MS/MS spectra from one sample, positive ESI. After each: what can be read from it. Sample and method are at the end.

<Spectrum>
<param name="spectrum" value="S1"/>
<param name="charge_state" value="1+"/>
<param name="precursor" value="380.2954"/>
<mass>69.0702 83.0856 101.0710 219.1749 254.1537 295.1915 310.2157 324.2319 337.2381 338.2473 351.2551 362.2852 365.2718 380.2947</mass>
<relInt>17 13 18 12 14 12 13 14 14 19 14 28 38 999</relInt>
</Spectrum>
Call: Ion C26H38NO+; neutral C26H37NO, RDBE 9; structure open. tR 4.1 min.

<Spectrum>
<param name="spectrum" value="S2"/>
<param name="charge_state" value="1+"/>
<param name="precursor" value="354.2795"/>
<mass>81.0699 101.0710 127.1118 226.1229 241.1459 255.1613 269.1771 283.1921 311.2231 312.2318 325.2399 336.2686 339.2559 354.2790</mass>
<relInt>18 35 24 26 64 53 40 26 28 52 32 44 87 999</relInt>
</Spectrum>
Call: C24H36NO+; most likely C24H35NO as [M+H]+. No structure assigned. (p = 0.72). tR 3.8 min.

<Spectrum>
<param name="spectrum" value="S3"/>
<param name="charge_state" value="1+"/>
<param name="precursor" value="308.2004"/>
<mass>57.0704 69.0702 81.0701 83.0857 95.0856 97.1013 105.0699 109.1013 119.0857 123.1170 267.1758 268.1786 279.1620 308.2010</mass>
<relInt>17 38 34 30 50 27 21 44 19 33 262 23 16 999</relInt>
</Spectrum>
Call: The ion is C21H26NO+. (p = 0.98). tR 4.2 min.

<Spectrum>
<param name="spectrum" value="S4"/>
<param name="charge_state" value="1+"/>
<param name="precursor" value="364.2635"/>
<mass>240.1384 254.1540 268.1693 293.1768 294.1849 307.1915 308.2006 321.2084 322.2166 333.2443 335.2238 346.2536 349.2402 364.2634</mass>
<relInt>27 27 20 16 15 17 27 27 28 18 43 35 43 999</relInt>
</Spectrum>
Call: The ion is C25H34NO+. (p = 0.95). tR 3.7 min.

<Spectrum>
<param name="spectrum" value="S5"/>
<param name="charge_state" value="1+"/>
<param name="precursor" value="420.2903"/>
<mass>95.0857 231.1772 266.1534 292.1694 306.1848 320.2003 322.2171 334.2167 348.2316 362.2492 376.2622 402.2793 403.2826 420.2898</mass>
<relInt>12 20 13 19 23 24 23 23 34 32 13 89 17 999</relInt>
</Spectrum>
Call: The ion is C28H38NO2+. (p = 0.96). tR 3.9 min.

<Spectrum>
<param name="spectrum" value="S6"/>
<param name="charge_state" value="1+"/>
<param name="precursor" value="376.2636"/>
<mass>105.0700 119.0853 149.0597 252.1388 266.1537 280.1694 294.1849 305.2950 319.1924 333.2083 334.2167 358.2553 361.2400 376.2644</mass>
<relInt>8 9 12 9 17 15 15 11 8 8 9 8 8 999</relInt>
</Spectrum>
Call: Precursor ion composition C26H34NO+; no structure assigned. tR 4.1 min.

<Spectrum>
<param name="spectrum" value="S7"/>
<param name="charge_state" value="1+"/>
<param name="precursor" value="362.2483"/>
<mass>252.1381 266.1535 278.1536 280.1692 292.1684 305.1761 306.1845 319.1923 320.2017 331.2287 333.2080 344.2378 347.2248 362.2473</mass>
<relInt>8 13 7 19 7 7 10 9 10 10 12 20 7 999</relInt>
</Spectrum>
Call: The ion is C25H32NO+. (p = 0.95). tR 3.7 min.

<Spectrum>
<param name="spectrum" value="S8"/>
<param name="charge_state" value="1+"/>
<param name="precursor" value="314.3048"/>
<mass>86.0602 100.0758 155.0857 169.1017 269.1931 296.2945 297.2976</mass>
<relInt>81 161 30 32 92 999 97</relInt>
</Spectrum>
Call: C19H40NO2+; most likely C19H39NO2 as [M+H]+. No structure assigned. (p = 0.87). tR 4.3 min.

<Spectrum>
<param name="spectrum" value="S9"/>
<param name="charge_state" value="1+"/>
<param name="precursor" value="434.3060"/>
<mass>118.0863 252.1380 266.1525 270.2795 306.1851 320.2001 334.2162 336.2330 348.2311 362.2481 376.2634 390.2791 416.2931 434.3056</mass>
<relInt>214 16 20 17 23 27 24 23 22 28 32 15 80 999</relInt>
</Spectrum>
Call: Precursor ion composition C29H40NO2+; no structure assigned. tR 4.2 min.

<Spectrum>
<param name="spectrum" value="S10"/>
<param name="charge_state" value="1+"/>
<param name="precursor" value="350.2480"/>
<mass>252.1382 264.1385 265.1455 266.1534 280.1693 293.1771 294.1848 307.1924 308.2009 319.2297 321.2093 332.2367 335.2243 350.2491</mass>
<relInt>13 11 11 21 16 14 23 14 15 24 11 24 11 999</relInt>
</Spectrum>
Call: C24H32NO+; most likely C24H31NO as [M+H]+. No structure assigned. (p = 0.85). tR 3.8 min.

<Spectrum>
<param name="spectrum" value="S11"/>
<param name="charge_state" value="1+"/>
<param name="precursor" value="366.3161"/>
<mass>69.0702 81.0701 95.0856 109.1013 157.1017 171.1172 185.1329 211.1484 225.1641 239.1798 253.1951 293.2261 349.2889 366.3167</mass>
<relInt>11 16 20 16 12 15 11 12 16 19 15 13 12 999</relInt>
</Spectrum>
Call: Best ion formula, uncertain: C26H40N+. (p = 0.82). tR 4.2 min.

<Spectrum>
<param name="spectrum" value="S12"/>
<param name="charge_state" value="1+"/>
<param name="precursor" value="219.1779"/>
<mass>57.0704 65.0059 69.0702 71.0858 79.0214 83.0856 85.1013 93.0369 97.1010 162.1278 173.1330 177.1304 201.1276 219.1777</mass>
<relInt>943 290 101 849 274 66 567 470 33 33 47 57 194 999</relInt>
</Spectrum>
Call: C12H27OS+; most likely C12H26OS as [M+H]+. No structure assigned. (p = 0.97). tR 4.1 min.

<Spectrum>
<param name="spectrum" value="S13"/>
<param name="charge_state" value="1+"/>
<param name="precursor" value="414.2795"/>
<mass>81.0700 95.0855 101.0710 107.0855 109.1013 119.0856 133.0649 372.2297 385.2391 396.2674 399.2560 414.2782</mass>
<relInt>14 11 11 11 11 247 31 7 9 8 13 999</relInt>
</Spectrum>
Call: Level 4: C29H35NO | [M+H]+. tR 4.1 min.

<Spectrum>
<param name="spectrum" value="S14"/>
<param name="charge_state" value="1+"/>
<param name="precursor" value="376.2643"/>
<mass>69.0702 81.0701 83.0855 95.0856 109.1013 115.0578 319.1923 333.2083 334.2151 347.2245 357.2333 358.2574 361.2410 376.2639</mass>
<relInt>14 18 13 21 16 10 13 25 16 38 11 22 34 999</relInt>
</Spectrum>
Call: Best ion formula, uncertain: C26H34NO+. This ion alone may not settle the call. (p = 0.75). tR 3.7 min.

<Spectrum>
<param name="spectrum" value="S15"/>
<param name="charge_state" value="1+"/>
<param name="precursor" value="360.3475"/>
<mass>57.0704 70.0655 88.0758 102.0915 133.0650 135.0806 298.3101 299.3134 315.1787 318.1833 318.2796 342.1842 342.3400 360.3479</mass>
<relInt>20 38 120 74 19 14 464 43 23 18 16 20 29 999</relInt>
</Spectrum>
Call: C21H46NO3+; most likely C21H45NO3 as [M+H]+. No structure assigned. Likely class: Organonitrogen compounds. (p = 0.94). tR 4.2 min.
Ranked candidates for C21H45NO3 [M+H]+: CCCCCCCCCCCCCCCN(CCO)CCOCCO (in silico) (22%) | something else (78%)

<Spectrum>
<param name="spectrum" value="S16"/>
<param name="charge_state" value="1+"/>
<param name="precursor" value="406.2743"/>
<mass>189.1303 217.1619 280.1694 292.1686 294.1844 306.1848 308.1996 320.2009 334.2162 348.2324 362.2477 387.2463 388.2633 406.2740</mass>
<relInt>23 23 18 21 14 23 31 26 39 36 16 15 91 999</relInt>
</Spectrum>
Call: Best ion formula, uncertain: C27H36NO2+. (p = 0.80). tR 3.7 min.

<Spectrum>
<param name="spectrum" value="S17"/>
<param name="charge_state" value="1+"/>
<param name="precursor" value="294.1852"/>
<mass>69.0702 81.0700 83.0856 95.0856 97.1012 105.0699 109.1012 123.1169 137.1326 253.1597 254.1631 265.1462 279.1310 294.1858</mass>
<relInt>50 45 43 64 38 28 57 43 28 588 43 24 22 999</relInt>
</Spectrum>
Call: Best ion formula, uncertain: C20H24NO+. (p = 0.63). tR 3.9 min.

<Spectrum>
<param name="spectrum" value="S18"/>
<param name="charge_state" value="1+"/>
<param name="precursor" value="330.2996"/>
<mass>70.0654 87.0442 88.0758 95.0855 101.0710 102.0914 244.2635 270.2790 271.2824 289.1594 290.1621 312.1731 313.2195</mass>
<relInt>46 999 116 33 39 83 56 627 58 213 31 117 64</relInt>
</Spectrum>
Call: The ion is C19H40NO3+. (p = 0.98). tR 3.9 min.
Ranked candidates for C19H39NO3 [M+H]+: CCCCCCCCCCCCCN(CCO)CCOC(C)=O (in silico) (14%) | something else (86%)

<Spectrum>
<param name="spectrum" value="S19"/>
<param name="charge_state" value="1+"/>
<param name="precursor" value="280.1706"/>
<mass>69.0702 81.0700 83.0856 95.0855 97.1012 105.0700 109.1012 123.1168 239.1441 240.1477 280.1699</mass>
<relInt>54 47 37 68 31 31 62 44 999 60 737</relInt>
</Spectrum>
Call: Best ion formula, uncertain: C19H22NO+. (p = 0.80). tR 3.7 min.

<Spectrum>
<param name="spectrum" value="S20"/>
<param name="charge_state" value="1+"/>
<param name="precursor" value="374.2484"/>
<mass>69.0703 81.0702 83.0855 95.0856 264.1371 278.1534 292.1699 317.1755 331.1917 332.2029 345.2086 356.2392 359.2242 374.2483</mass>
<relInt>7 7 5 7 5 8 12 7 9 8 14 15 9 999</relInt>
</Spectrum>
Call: Best ion formula, uncertain: C26H32NO+. (p = 0.70). tR 3.9 min.

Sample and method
Source given for the study: environmental samples
Instrument: Q Exactive
Preparation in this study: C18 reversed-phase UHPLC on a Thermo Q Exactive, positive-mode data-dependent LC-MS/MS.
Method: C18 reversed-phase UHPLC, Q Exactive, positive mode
Title: EMP 500 Metabolomics
Tags: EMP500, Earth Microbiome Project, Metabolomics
